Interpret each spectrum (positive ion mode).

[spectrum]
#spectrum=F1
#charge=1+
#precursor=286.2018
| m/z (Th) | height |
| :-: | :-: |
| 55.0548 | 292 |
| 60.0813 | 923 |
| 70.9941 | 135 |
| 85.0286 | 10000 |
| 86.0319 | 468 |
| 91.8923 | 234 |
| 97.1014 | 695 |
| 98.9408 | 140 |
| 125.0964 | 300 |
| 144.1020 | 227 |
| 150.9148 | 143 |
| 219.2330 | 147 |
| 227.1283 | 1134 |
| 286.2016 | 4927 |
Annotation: Composition C15H28NO4+; not identified further. Class: Fatty Acyls. RT = 189 s.
Assigned peaks: 286.2016 precursor; 227.1283 C12H19O4+ loss of C3H9N; 97.1014 C7H13+; 85.0286 C4H5O2+; 60.0813 C3H10N+

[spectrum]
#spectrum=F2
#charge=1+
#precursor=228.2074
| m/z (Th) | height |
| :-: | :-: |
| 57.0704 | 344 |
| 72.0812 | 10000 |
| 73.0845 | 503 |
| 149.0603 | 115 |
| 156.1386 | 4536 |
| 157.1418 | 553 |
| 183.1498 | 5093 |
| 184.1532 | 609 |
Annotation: Composition C12H26N3O+; not identified further. RT = 191 s.
Assigned peaks: 183.1498 C10H19N2O+ loss of C2H7N; 156.1386 C9H18NO+ loss of C3H8N2; 72.0812 C4H10N+

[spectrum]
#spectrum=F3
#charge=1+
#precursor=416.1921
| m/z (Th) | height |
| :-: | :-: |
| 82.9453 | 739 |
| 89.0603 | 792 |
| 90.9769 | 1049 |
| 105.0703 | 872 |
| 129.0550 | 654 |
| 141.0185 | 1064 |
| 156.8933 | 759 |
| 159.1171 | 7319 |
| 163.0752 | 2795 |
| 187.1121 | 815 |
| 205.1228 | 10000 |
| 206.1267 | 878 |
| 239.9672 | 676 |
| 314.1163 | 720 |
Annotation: Ion C19H30NO9+, likely [M+NH4]+ of C19H26O9; structure open. RT = 194 s.
Assigned peaks: 205.1228 C13H17O2+; 187.1121 C13H15O+; 163.0752 C10H11O2+; 159.1171 C12H15+; 141.0185 C6H5O4+; 129.0550 C6H9O3+; 105.0703 C8H9+; 89.0603 C4H9O2+

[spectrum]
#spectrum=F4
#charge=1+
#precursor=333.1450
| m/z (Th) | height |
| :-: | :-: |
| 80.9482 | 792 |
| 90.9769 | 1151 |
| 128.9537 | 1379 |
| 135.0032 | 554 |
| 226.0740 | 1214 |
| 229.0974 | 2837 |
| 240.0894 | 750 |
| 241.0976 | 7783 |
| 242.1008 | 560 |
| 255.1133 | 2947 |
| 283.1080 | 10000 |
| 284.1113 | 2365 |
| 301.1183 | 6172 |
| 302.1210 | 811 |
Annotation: Ion C17H21N2O5+, likely [M+H]+ of C17H20N2O5; structure open. RT = 195 s.
Assigned peaks: 301.1183 C16H17N2O4+ loss of CH4O; 283.1080 C16H15N2O3+ loss of CH6O2; 255.1133 C15H15N2O2+ loss of C2H6O3; 241.0976 C14H13N2O2+ loss of C3H8O3; 229.0974 C13H13N2O2+; 226.0740 C13H10N2O2+•; 135.0032 C2H3N2O5+

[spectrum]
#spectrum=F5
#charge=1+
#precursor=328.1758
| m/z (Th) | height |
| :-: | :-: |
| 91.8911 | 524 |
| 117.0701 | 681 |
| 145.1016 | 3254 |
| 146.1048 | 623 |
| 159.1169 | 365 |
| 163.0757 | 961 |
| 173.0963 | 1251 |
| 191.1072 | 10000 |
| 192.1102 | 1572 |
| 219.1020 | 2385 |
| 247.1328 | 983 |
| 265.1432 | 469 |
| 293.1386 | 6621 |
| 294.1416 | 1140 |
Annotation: Ion C16H26NO6+, likely [M+NH4]+ of C16H22O6; structure open. RT = 198 s.
Assigned peaks: 293.1386 C16H21O5+ loss of H2O + NH3; 265.1432 C15H21O4+ loss of CH5NO2; 247.1328 C15H19O3+ loss of CH7NO3; 219.1020 C13H15O3+; 191.1072 C12H15O2+; 173.0963 C12H13O+; 163.0757 C10H11O2+; 145.1016 C11H13+; 117.0701 C9H9+

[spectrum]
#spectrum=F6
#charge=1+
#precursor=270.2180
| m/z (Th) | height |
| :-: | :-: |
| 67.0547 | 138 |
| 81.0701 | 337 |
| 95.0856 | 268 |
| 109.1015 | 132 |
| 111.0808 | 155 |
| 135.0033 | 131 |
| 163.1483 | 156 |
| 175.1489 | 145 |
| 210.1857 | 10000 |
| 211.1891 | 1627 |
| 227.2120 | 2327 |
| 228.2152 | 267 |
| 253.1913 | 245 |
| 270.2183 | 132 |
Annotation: Ion C14H28N3O2+, likely [M+H]+ of C14H27N3O2; structure open. RT = 199 s.
Assigned peaks: 270.2183 precursor; 227.2120 C13H27N2O+ loss of HNCO; 210.1857 C13H24NO+ loss of CH4N2O

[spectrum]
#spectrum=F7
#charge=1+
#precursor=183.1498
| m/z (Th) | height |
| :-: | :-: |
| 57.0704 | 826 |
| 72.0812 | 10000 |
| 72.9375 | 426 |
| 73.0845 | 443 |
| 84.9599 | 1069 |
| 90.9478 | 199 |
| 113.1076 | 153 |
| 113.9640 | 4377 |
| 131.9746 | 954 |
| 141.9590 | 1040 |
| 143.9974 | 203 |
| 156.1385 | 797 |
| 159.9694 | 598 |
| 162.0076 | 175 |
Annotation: Ion C10H19N2O+, likely [M+H]+ of C10H18N2O; structure open. RT = 201 s.
Assigned peaks: 156.1385 C9H18NO+ loss of HCN; 72.0812 C4H10N+; 57.0704 C4H9+

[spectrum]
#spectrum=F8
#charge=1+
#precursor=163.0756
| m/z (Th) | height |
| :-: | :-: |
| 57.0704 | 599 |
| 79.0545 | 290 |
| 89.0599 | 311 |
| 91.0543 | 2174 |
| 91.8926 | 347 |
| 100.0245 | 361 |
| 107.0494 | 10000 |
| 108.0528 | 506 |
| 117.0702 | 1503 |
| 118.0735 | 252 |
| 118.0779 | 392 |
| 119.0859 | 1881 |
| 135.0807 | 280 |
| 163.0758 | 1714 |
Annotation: Composition C10H11O2+; not identified further. Possibly formed in the source. RT = 203 s.
Assigned peaks: 163.0758 precursor; 119.0859 C9H11+ loss of CO2; 117.0702 C9H9+ loss of CH2O2; 107.0494 C7H7O+ loss of C3H4O; 91.0543 C7H7+ loss of C3H4O2

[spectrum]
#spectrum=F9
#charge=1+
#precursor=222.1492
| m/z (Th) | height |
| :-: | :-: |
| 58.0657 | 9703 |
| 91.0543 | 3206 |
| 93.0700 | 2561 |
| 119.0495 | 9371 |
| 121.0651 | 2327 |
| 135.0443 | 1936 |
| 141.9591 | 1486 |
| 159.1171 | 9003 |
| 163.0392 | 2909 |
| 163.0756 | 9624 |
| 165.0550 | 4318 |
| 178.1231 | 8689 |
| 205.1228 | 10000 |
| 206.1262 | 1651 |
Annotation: Composition C13H20NO2+; not identified further. RT = 203 s.
Assigned peaks: 205.1228 C13H17O2+ loss of NH3; 178.1231 C11H16NO+ loss of C2H4O; 163.0756 C10H11O2+ loss of C3H9N; 159.1171 C12H15+ loss of CH5NO2; 135.0443 C8H7O2+ loss of C5H13N; 121.0651 C8H9O+; 119.0495 C8H7O+; 93.0700 C7H9+; 91.0543 C7H7+; 58.0657 C3H8N+

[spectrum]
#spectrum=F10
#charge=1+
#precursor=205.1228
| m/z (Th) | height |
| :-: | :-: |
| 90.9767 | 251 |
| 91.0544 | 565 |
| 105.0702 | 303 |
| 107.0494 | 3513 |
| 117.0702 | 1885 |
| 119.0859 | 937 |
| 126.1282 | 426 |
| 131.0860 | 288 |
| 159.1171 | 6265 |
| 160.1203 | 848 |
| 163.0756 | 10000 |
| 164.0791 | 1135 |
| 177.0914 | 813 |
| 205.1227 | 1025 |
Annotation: Composition C13H17O2+; not identified further. Class: Phenylpropanoic acids. RT = 204 s.
Assigned peaks: 205.1227 precursor; 177.0914 C11H13O2+ loss of C2H4; 163.0756 C10H11O2+ loss of C3H6; 159.1171 C12H15+ loss of CH2O2; 119.0859 C9H11+ loss of C4H6O2; 117.0702 C9H9+ loss of C4H8O2; 107.0494 C7H7O+ loss of C6H10O; 91.0544 C7H7+

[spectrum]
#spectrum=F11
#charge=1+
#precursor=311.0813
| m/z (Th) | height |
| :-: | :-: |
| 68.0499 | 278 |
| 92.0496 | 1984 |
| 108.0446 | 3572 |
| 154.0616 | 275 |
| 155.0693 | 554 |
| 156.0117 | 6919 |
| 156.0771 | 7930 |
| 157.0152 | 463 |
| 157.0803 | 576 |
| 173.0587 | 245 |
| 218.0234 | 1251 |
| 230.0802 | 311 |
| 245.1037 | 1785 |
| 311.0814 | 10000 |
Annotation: Putatively Sulfadimethoxine (C12H14N4O4S, [M+H]+): COc1cc(NS(=O)(=O)c2ccc(N)cc2)nc(OC)n1 Alternative with the same formula: Sulfadoxine (COc1ncnc(NS(=O)(=O)c2ccc(N)cc2)c1OC). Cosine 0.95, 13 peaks. RT = 206 s.
Assigned peaks: 311.0814 precursor; 245.1037 C12H13N4O2+ loss of H2O2S; 218.0234 C6H8N3O4S+ loss of C6H7N; 156.0771 C6H10N3O2+; 156.0117 C6H6NO2S+; 154.0616 C6H8N3O2+; 108.0446 C6H6NO+; 92.0496 C6H6N+

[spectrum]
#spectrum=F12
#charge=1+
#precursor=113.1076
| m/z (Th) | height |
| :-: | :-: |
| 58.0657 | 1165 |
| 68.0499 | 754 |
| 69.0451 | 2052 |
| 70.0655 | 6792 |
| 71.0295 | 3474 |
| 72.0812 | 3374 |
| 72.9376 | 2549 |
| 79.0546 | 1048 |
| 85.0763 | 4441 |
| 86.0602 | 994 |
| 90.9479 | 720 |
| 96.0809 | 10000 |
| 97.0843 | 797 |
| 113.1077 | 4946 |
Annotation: Composition C6H13N2+; not identified further. RT = 209 s.
Assigned peaks: 113.1077 precursor; 96.0809 C6H10N+ loss of NH3; 85.0763 C4H9N2+ loss of C2H4; 72.0812 C4H10N+ loss of C2H3N; 70.0655 C4H8N+ loss of C2H5N; 69.0451 C3H5N2+ loss of C3H8; 68.0499 C4H6N+ loss of C2H7N; 58.0657 C3H8N+ loss of C3H5N

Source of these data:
Sample origin: Homo sapiens
MS platform: Q Exactive
Material: serum
Dataset: U19 T1000 Serum Untargeted Metabolomics
